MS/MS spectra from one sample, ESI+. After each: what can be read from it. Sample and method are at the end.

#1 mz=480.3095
{"peaks": {"184.0743": 100, "104.1072": [17, "C5H14NO+"], "185.0787": 10, "124.9967": 10, "258.1003": 8, "86.0989": 8, "210.9760": 7, "124.9838": 7, "135.1159": [6, "C10H15+"], "270.1519": 6}}
What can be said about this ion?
Fragments are those of a lysophosphatidylcholine. Mass fits LPC 15:1, C23H46NO7P, as [M+H]+. The chain is known only by its carbons and double bonds. Elutes at 360 s.

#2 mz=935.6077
{"peaks": {"468.3074": [100, "C22H47NO7P+"], "469.3109": 25, "935.6098": [12, "C44H93N2O14P2+ (precursor)"], "184.0735": 9, "104.1074": [9, "C5H14NO+"], "470.3128": 4, "450.2981": 3}}
Which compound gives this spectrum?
Ion formula C44H93N2O14P2+; adduct and structure open. Likely class: Glycerophospholipids. Elutes at 363 s.

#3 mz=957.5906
{"peaks": {"490.2902": [100, "C22H46NNaO7P+"], "491.2938": 26, "104.1066": [21, "C5H14NO+"], "431.2177": 14, "957.5911": [12, "C44H92N2NaO14P2+ (precursor)"], "468.3100": 6, "432.2158": 4, "492.2910": 4, "482.3293": 3, "469.3058": 3}}
What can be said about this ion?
Ion formula C44H92N2NaO14P2+; adduct and structure open. Likely class: Glycerophospholipids. Elutes at 364 s.

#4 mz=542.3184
{"peaks": {"184.0727": 100, "155.0108": 34, "104.1073": [34, "C5H14NO+"], "483.2505": 33, "484.2477": 20, "146.9800": 11, "173.0174": 11, "185.0815": [10, "C9H13O4+"], "123.0409": [8, "C5H8NaO2+"], "357.3026": 7}}
Which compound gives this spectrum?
Ion formula C26H50NNaO7P+; adduct and structure open. Likely class: Glycerophospholipids. Elutes at 392 s.

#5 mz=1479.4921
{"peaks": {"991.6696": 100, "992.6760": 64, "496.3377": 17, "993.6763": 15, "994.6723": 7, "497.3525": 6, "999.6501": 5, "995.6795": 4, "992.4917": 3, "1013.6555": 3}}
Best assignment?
Not annotated. Elutes at 402 s.

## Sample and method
Sample origin: Mus musculus
Acquired on: maXis
Preparation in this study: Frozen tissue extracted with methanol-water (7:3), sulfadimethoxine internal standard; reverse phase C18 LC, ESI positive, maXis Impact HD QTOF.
Sample: background: antibiotic treated (ampicillin, vancomycin, neomycin, metronidazole); extract: methanol-water (7:3); method: C18 reverse phase, ESI positive, maXis Impact HD; health: healthy; material: colon; treatment: gavage of Glycocholic acid
Study: Antibiotic Mice All Tissue
Keywords: Antibiotics, Bile Acids, Mice tissue
